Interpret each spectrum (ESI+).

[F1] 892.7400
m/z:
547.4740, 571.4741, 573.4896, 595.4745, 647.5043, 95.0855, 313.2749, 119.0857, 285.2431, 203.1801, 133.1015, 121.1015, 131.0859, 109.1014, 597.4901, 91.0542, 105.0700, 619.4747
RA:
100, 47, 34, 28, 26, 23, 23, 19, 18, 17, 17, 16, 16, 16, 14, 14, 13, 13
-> [M+NH4]+ of TG 54:8, C57H94O6 (rule-based lipid annotation). Sum composition; the individual chains are not resolved. Elutes at 26.4 min.
Annotated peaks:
  647.5043 C43H67O4+
  619.4747 C41H63O4+
  597.4901 C39H65O4+
  595.4745 C39H63O4+
  573.4896 C37H65O4+
  571.4741 C37H63O4+
  547.4740 C35H63O4+
  313.2749 C19H37O3+
  285.2431 C17H33O3+
  203.1801 C15H23+
  133.1015 C10H13+
  131.0859 C10H11+
  121.1015 C9H13+
  119.0857 C9H11+
  109.1014 C8H13+
  105.0700 C8H9+
  95.0855 C7H11+
  91.0542 C7H7+

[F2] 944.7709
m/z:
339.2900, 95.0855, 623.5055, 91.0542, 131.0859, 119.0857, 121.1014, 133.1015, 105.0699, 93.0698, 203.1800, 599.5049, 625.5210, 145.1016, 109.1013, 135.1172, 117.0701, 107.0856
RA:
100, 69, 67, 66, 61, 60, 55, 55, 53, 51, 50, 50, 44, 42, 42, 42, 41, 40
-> triacylglycerol; TG 58:10; C61H98O6; [M+NH4]+. Only the total of carbons and double bonds is known. Elutes at 26.7 min.
Annotated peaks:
  625.5210 C41H69O4+
  623.5055 C41H67O4+
  599.5049 C39H67O4+
  339.2900 C21H39O3+
  203.1800 C15H23+
  145.1016 C11H13+
  135.1172 C10H15+
  133.1015 C10H13+
  131.0859 C10H11+
  121.1014 C9H13+
  119.0857 C9H11+
  117.0701 C9H9+
  109.1013 C8H13+
  107.0856 C8H11+
  105.0699 C8H9+
  95.0855 C7H11+
  93.0698 C7H9+
  91.0542 C7H7+

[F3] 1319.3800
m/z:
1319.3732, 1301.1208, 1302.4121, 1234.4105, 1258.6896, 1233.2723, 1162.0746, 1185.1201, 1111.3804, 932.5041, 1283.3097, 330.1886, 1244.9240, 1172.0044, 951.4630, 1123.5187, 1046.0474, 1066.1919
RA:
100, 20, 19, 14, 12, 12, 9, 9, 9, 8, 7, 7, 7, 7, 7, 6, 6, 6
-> Not annotated. Elutes at 26.2 min.

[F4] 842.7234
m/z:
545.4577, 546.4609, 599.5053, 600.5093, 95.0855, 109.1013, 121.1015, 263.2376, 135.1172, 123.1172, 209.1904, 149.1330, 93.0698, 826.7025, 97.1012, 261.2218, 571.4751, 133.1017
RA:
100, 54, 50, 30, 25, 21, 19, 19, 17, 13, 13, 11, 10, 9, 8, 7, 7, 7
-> triacylglycerol; TG 50:5; C53H92O6; [M+NH4]+. Sum composition; the individual chains are not resolved. Elutes at 26.2 min.
Annotated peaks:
  599.5053 C39H67O4+
  571.4751 C37H63O4+
  545.4577 C35H61O4+
  263.2376 C18H31O+
  261.2218 C18H29O+
  209.1904 C14H25O+
  149.1330 C11H17+
  135.1172 C10H15+
  133.1017 C10H13+
  123.1172 C9H15+
  121.1015 C9H13+
  109.1013 C8H13+
  97.1012 C7H13+
  95.0855 C7H11+
  93.0698 C7H9+

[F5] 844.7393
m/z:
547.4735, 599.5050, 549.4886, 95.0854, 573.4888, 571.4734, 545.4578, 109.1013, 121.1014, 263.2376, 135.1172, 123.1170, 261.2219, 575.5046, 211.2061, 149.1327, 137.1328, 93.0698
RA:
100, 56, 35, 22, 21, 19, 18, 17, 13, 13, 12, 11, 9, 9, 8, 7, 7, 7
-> Lipid: TG 50:4 (C53H94O6, [M+NH4]+). Sum composition; the individual chains are not resolved. Elutes at 26.8 min.
Annotated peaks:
  599.5050 C39H67O4+
  575.5046 C37H67O4+
  573.4888 C37H65O4+
  571.4734 C37H63O4+
  549.4886 C35H65O4+
  547.4735 C35H63O4+
  545.4578 C35H61O4+
  263.2376 C18H31O+
  261.2219 C18H29O+
  211.2061 C14H27O+
  149.1327 C11H17+
  137.1328 C10H17+
  135.1172 C10H15+
  123.1170 C9H15+
  121.1014 C9H13+
  109.1013 C8H13+
  95.0854 C7H11+
  93.0698 C7H9+

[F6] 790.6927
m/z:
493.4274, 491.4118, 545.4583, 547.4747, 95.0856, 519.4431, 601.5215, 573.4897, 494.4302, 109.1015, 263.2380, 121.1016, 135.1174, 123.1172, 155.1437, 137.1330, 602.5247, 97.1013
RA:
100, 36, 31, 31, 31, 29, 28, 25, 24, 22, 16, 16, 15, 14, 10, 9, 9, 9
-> triacylglycerol; TG 46:3; C49H88O6; [M+NH4]+. Elutes at 26.1 min.
Annotated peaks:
  601.5215 C39H69O4+
  573.4897 C37H65O4+
  547.4747 C35H63O4+
  545.4583 C35H61O4+
  519.4431 C33H59O4+
  493.4274 C31H57O4+
  491.4118 C31H55O4+
  263.2380 C18H31O+
  155.1437 C10H19O+
  137.1330 C10H17+
  135.1174 C10H15+
  123.1172 C9H15+
  121.1016 C9H13+
  109.1015 C8H13+
  97.1013 C7H13+
  95.0856 C7H11+

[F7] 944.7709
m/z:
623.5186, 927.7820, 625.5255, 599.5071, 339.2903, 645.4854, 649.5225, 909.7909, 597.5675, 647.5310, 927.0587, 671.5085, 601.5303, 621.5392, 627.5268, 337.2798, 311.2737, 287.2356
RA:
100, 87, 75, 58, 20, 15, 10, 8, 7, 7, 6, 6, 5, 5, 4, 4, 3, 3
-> Composition C61H102NO6+; not identified further. Class: Glycerolipids. Estimated probability 1.00. Elutes at 26.7 min.
Annotated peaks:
  649.5225 C43H69O4+
  625.5255 C44H67NO+•
  623.5186 C45H67O+
  621.5392 C46H69+
  339.2903 C21H39O3+

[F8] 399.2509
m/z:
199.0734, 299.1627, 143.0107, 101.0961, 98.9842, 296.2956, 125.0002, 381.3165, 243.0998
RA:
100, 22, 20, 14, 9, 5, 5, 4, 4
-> Formula C18H39O7P, ion [M+H]+. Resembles Tri(butoxyethyl)phosphate (CCCCOCCOP(=O)(OCCOCCCC)OCCOCCCC) but not peak for peak; possibly an isomer. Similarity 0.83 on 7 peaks. Elutes at 26.0 min.
Annotated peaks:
  299.1627 C12H28O6P+
  243.0998 C8H20O6P+
  199.0734 C6H16O5P+
  143.0107 C2H8O5P+
  125.0002 C2H6O4P+
  101.0961 C6H13O+
  98.9842 H4O4P+

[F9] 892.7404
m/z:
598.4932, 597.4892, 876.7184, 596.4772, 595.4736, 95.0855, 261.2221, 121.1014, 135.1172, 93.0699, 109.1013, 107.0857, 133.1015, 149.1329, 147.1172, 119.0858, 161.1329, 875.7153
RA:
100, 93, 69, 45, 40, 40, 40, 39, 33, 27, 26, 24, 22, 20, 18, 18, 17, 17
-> triacylglycerol; TG 54:8; C57H94O6; [M+NH4]+. Sum composition; the individual chains are not resolved. Elutes at 26.0 min.
Annotated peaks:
  876.7184 C57H96O6+•
  875.7153 C57H95O6+
  597.4892 C39H65O4+
  595.4736 C39H63O4+
  261.2221 C18H29O+
  161.1329 C12H17+
  149.1329 C11H17+
  147.1172 C11H15+
  135.1172 C10H15+
  133.1015 C10H13+
  121.1014 C9H13+
  119.0858 C9H11+
  109.1013 C8H13+
  107.0857 C8H11+
  95.0855 C7H11+
  93.0699 C7H9+

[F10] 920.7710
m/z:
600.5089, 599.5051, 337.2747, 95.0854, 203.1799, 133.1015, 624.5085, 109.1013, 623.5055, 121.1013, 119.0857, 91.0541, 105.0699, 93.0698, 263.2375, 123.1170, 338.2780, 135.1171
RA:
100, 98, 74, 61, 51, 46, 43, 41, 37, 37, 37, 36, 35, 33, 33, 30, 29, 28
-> Lipid: TG 56:8 (C59H98O6, [M+NH4]+). Elutes at 26.7 min.
Annotated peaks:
  623.5055 C41H67O4+
  599.5051 C39H67O4+
  337.2747 C21H37O3+
  263.2375 C18H31O+
  203.1799 C15H23+
  135.1171 C10H15+
  133.1015 C10H13+
  123.1170 C9H15+
  121.1013 C9H13+
  119.0857 C9H11+
  109.1013 C8H13+
  105.0699 C8H9+
  95.0854 C7H11+
  93.0698 C7H9+
  91.0541 C7H7+

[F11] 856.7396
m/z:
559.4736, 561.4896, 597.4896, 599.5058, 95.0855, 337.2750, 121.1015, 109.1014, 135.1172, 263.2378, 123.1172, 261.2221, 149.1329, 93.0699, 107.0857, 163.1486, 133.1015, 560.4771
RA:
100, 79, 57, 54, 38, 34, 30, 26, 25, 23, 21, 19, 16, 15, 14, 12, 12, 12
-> triacylglycerol; TG 51:5; C54H94O6; [M+NH4]+. Only the total of carbons and double bonds is known. Elutes at 26.6 min.
Annotated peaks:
  599.5058 C39H67O4+
  597.4896 C39H65O4+
  561.4896 C36H65O4+
  559.4736 C36H63O4+
  337.2750 C21H37O3+
  263.2378 C18H31O+
  261.2221 C18H29O+
  163.1486 C12H19+
  149.1329 C11H17+
  135.1172 C10H15+
  133.1015 C10H13+
  123.1172 C9H15+
  121.1015 C9H13+
  109.1014 C8H13+
  107.0857 C8H11+
  95.0855 C7H11+
  93.0699 C7H9+

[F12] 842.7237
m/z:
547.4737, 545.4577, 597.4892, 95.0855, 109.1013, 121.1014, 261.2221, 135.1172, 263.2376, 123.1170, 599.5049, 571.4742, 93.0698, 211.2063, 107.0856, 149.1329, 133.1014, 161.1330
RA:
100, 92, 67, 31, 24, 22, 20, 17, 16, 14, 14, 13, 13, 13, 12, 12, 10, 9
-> [M+NH4]+ of TG 50:5, C53H92O6 (rule-based lipid annotation). Sum composition; the individual chains are not resolved. Elutes at 26.3 min.
Annotated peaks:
  599.5049 C39H67O4+
  597.4892 C39H65O4+
  571.4742 C37H63O4+
  547.4737 C35H63O4+
  545.4577 C35H61O4+
  263.2376 C18H31O+
  261.2221 C18H29O+
  211.2063 C14H27O+
  161.1330 C12H17+
  149.1329 C11H17+
  135.1172 C10H15+
  133.1014 C10H13+
  123.1170 C9H15+
  121.1014 C9H13+
  109.1013 C8H13+
  107.0856 C8H11+
  95.0855 C7H11+
  93.0698 C7H9+

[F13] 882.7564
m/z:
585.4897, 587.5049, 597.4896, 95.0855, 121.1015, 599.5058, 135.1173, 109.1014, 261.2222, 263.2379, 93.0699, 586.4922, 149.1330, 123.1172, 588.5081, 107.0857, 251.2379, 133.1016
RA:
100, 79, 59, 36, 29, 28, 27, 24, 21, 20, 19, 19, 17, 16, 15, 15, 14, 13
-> Lipid: TG 53:6 (C56H96O6, [M+NH4]+). Only the total of carbons and double bonds is known. Elutes at 26.6 min.
Annotated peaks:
  599.5058 C39H67O4+
  597.4896 C39H65O4+
  587.5049 C38H67O4+
  585.4897 C38H65O4+
  263.2379 C18H31O+
  261.2222 C18H29O+
  251.2379 C17H31O+
  149.1330 C11H17+
  135.1173 C10H15+
  133.1016 C10H13+
  123.1172 C9H15+
  121.1015 C9H13+
  109.1014 C8H13+
  107.0857 C8H11+
  95.0855 C7H11+
  93.0699 C7H9+

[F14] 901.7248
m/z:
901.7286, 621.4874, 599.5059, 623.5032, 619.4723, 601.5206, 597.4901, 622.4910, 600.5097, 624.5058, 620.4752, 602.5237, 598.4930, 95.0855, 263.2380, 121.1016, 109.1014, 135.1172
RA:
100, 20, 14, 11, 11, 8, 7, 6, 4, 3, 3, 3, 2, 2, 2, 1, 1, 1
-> C57H98NaO6+; most likely C57H98O6 as [M+Na]+. No structure assigned. Class: Glycerolipids. Estimated probability 0.98. Elutes at 27.0 min.
Annotated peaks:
  901.7286 C57H98NaO6+ (precursor)
  601.5206 C39H69O4+
  599.5059 C39H67O4+
  597.4901 C39H65O4+
  263.2380 C18H31O+
  135.1172 C10H15+
  121.1016 C9H13+
  109.1014 C8H13+
  95.0855 C7H11+

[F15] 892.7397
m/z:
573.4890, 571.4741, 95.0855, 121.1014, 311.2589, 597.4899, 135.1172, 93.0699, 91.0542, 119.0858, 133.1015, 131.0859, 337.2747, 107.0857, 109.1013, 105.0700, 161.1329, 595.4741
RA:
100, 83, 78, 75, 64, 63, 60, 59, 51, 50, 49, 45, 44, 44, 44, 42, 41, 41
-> Level 3: TG 54:8 | C57H94O6 | [M+NH4]+. Elutes at 26.3 min.
Annotated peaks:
  597.4899 C39H65O4+
  595.4741 C39H63O4+
  573.4890 C37H65O4+
  571.4741 C37H63O4+
  337.2747 C21H37O3+
  311.2589 C19H35O3+
  161.1329 C12H17+
  135.1172 C10H15+
  133.1015 C10H13+
  131.0859 C10H11+
  121.1014 C9H13+
  119.0858 C9H11+
  109.1013 C8H13+
  107.0857 C8H11+
  105.0700 C8H9+
  95.0855 C7H11+
  93.0699 C7H9+
  91.0542 C7H7+

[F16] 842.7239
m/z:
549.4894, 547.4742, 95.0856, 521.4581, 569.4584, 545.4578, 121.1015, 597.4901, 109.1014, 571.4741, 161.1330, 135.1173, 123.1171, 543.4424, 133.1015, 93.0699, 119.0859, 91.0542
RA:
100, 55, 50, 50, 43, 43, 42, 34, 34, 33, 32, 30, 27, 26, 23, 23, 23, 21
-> Lipid: TG 50:5 (C53H92O6, [M+NH4]+). Elutes at 26.5 min.
Annotated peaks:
  597.4901 C39H65O4+
  571.4741 C37H63O4+
  569.4584 C37H61O4+
  549.4894 C35H65O4+
  547.4742 C35H63O4+
  545.4578 C35H61O4+
  543.4424 C35H59O4+
  521.4581 C33H61O4+
  161.1330 C12H17+
  135.1173 C10H15+
  133.1015 C10H13+
  123.1171 C9H15+
  121.1015 C9H13+
  119.0859 C9H11+
  109.1014 C8H13+
  95.0856 C7H11+
  93.0699 C7H9+
  91.0542 C7H7+

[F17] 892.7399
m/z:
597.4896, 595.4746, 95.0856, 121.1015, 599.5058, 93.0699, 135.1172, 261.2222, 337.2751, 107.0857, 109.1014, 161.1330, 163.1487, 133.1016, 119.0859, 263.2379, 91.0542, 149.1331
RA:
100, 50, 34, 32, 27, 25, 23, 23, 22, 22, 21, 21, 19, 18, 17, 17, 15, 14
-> [M+NH4]+ of TG 54:8, C57H94O6 (rule-based lipid annotation). Only the total of carbons and double bonds is known. Elutes at 26.1 min.
Annotated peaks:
  599.5058 C39H67O4+
  597.4896 C39H65O4+
  595.4746 C39H63O4+
  337.2751 C21H37O3+
  263.2379 C18H31O+
  261.2222 C18H29O+
  163.1487 C12H19+
  161.1330 C12H17+
  149.1331 C11H17+
  135.1172 C10H15+
  133.1016 C10H13+
  121.1015 C9H13+
  119.0859 C9H11+
  109.1014 C8H13+
  107.0857 C8H11+
  95.0856 C7H11+
  93.0699 C7H9+
  91.0542 C7H7+

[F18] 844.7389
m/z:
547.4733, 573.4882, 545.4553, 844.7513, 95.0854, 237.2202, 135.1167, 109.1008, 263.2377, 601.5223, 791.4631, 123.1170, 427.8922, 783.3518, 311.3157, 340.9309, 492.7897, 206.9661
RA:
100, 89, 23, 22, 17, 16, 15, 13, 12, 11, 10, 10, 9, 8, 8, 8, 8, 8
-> Lipid: TG 50:4 (C53H94O6, [M+NH4]+). Sum composition; the individual chains are not resolved. Elutes at 26.7 min.
Annotated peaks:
  601.5223 C39H69O4+
  573.4882 C37H65O4+
  547.4733 C35H63O4+
  545.4553 C35H61O4+
  263.2377 C18H31O+
  135.1167 C10H15+
  123.1170 C9H15+
  109.1008 C8H13+
  95.0854 C7H11+

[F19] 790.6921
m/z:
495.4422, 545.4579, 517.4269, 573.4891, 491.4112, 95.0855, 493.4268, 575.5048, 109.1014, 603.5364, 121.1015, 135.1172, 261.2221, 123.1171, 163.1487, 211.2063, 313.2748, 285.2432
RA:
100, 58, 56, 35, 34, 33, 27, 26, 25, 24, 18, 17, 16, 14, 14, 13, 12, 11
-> Level 3: TG 46:3 | C49H88O6 | [M+NH4]+. Elutes at 26.3 min.
Annotated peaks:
  603.5364 C39H71O4+
  575.5048 C37H67O4+
  573.4891 C37H65O4+
  545.4579 C35H61O4+
  517.4269 C33H57O4+
  495.4422 C31H59O4+
  493.4268 C31H57O4+
  491.4112 C31H55O4+
  313.2748 C19H37O3+
  285.2432 C17H33O3+
  261.2221 C18H29O+
  211.2063 C14H27O+
  163.1487 C12H19+
  135.1172 C10H15+
  123.1171 C9H15+
  121.1015 C9H13+
  109.1014 C8H13+
  95.0855 C7H11+

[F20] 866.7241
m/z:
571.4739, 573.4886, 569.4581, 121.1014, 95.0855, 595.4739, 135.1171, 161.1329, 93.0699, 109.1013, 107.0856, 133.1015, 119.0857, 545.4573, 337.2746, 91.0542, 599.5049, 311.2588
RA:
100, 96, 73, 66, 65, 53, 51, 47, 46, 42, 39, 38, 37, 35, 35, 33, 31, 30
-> Lipid: TG 52:7 (C55H92O6, [M+NH4]+). Only the total of carbons and double bonds is known. Elutes at 26.1 min.
Annotated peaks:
  599.5049 C39H67O4+
  595.4739 C39H63O4+
  573.4886 C37H65O4+
  571.4739 C37H63O4+
  569.4581 C37H61O4+
  545.4573 C35H61O4+
  337.2746 C21H37O3+
  311.2588 C19H35O3+
  161.1329 C12H17+
  135.1171 C10H15+
  133.1015 C10H13+
  121.1014 C9H13+
  119.0857 C9H11+
  109.1013 C8H13+
  107.0856 C8H11+
  95.0855 C7H11+
  93.0699 C7H9+
  91.0542 C7H7+

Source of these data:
Source: Homo sapiens
Mass spectrometer: LTQ Velos ETD
Method: LC-MS/MS lipidomics, positive mode
Material: blood plasma
Project: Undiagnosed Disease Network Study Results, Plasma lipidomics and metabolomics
